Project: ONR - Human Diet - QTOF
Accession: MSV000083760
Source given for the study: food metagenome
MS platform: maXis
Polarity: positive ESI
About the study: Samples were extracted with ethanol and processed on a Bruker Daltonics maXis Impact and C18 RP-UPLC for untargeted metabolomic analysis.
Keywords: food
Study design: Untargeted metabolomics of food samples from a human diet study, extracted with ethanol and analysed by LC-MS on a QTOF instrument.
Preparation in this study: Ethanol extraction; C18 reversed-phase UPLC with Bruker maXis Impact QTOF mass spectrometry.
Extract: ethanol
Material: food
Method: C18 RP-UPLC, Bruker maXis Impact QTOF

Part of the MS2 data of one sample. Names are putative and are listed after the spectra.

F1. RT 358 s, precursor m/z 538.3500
high, >33%: 184.0737 [C5H15NO4P+]
mid, 8-33%: 104.1068 [C5H14NO+]	538.3505 [precursor]
low, <8%: 86.0968	124.9993 [C2H6O4P+]	185.0781	520.3406
F2. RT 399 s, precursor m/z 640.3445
high, >33%: 188.0917 [C8H14NO4+]	337.2742 [C21H37O3+]	556.3032 [C28H47NO8P+ (CH8O4 lost)]
mid, 8-33%: 122.0596 [C7H8NO+]	152.0703 [C8H10NO2+]	206.1030	220.0373 [C7H11NO5P+]	338.2779	538.2915 [C28H45NO7P+]	557.3074	604.3269
low, <8%: 140.0705 [C7H10NO2+]	294.0758 [C17H12NO4+]	586.3150
F3. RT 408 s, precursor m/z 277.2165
high, >33%: 91.0537 [C7H7+]	93.0697 [C7H9+]	135.1165 [C10H15+]	136.9312
mid, 8-33%: 79.0539 [C6H7+]	81.0704 [C6H9+]	107.0847 [C8H11+]	119.0843 [C9H11+]	121.1026	133.1014 [C10H13+]	147.0443	149.1325 [C11H17+]	154.9412	192.9568
F4. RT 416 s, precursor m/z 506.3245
high, >33%: 184.0722 [C5H15NO4P+]	337.2733 [C21H37O3+]
mid, 8-33%: 72.0813 [C4H10N+]	123.1158 [C9H15+]	155.0099 [C3H8O5P+]	338.2757	363.2906
low, <8%: 95.0852 [C7H11+]	104.1078	109.1023	124.9978	173.0188	245.2266 [C18H29+]	263.2357 [C18H31O+]
F5. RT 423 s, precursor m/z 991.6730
high, >33%: 496.3404
mid, 8-33%: 104.1068 [C5H14NO+]	184.0734 [C5H15NO4P+]	497.3438	991.6717 [precursor]
low, <8%: 185.0769	478.3304 [C31H44NO3+]	479.3326	498.3460	510.3564	599.4401
F6. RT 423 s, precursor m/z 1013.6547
high, >33%: 459.2492	518.3223
mid, 8-33%: 104.1068 [C5H14NO+]	519.3253	1013.6554
low, <8%: 86.0965	460.2525	496.3414	510.3556	515.3138	520.3283	1010.6434	1011.1475	1011.6490
F7. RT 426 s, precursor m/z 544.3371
high, >33%: 146.9815 [C2H5NaO4P+]	339.2899	485.2643 [C23H43NaO7P+ (C3H9N lost)]
mid, 8-33%: 184.0738	340.2935	486.2664	544.3364 [precursor]
low, <8%: 86.0966 [C5H12N+]	121.1010 [C9H13+]	135.1164 [C10H15+]	147.9861	265.2517	483.2446	487.2717
F8. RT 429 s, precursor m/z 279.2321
high, >33%: 67.0540 [C5H7+]	81.0700 [C6H9+]	95.0853 [C7H11+]
mid, 8-33%: 79.0542 [C6H7+]	93.0695 [C7H9+]	105.0688 [C8H9+]	107.0850 [C8H11+]	109.1006 [C8H13+]	121.1011 [C9H13+]	123.1164 [C9H15+]	131.0855 [C10H11+]	135.1158 [C10H15+]	145.1010 [C11H13+]	173.1319
F9. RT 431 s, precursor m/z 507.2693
high, >33%: 176.9923 [C3H7NaO5P+]	195.0029 [C3H9NaO6P+]	313.2754	507.2693 [precursor]
mid, 8-33%: 269.0386	314.2765	415.2219 [C19H37NaO6P+ (C3H8O3 lost)]	433.2314 [C19H39NaO7P+ (C3H6O2 lost)]	489.2589 [C22H43NaO8P+ (H2O lost)]
low, <8%: 95.0861	120.9646	177.9969	353.2663 [C19H38NaO4+]	434.2329
F10. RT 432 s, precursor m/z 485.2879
high, >33%: 313.2740 [C19H37O3+]
mid, 8-33%: 98.9841	155.0101 [C3H8O5P+]	314.2774
low, <8%: 85.1014	95.0857	104.1073	109.1017 [C8H13+]	123.1171	173.0224	239.2361 [C16H31O+]	247.0572 [C6H16O8P+]	257.2481	315.2812
F11. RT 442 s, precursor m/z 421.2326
high, >33%: 146.9812 [C2H5NaO4P+]	321.1439 [C12H27NaO6P+]	421.2328 [precursor]
mid, 8-33%: 221.0525	322.1458	333.1724	351.1866	419.1823
low, <8%: 141.0876 [C6H14NaO2+]	203.0448 [C6H13NaO4P+]	222.0583	277.1162 [C10H23NaO5P+]	285.1089 [C10H22O7P+]	369.1956
F12. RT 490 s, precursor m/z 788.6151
high, >33%: 184.0731 [C5H15NO4P+]
mid, 8-33%: 80.9478	319.1994	337.2071	377.2696 [C26H35NO+•]	393.2301	605.5481 [C39H73O4+]
low, <8%: 82.9440	185.0759	337.2621	378.2664	394.2292	435.2134 [C20H36O8P+]	439.2349

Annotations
F1 (538.3500): [M+H]+ of LPC 18:1;O, C26H52NO8P.
F2 (640.3445): C29H55NO12P+; most likely C29H54NO12P as [M+H]+. No structure assigned. Estimated probability 0.98.
Candidates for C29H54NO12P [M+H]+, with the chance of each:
- CCCCCC=CCC=CCCCCCCCC(=O)OCC(O)COP(=O)(O)OCCNCC1(O)OCC(O)C(O)C1O (0.44)
- CCCCCC=CCC=CCCCCCCCC(=O)OC(CO)COP(=O)(O)OCCNCC1(O)OCC(O)C(O)C1O (0.27)
- Hexosyl LPE 18:2, CCCCCC=CCC=CCCCCCCCC(=O)OC(CO)COP(=O)(O)OCCNC1OC(CO)C(O)C(O)C1O (0.06)
- none of these (0.23)
F3 (277.2165): Ion formula C18H29O2+; adduct and structure open. Class: Fatty Acyls.
F4 (506.3245): [M+H]+ of LPE 20:2, C25H48NO7P.
F5 (991.6730): Ion formula C48H101N2O14P2+; adduct and structure open. Estimated probability 0.98.
F6 (1013.6547): Ion formula C48H100N2NaO14P2+; adduct and structure open.
F7 (544.3371): Ion formula C26H52NNaO7P+; adduct and structure open. Class: Glycerophospholipids. Estimated probability 1.00.
F8 (279.2321): Ion formula C18H31O2+; adduct and structure open.
F9 (507.2693): [M+Na]+ of LPG 16:0, C22H45O9P. Estimated probability 0.92.
F10 (485.2879): C22H45O9P, seen as [M+H]+: LPG 16:0. Branching and the place of the chain on the backbone are not determined.
F11 (421.2326): C18H39NaO7P+; most likely C18H39O7P as [M+Na]+. No structure assigned. Class: Organic phosphoric acids and derivatives. Estimated probability 0.96.
Candidates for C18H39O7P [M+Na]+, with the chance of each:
- Tri(butoxyethyl)phosphate, CCCCOCCOP(=O)(OCCOCCCC)OCCOCCCC (0.17)
- none of these (0.83)
F12 (788.6151): Fragments are those of a phosphatidylcholine. Mass fits PC 36:1, C44H86NO8P, as [M+H]+.
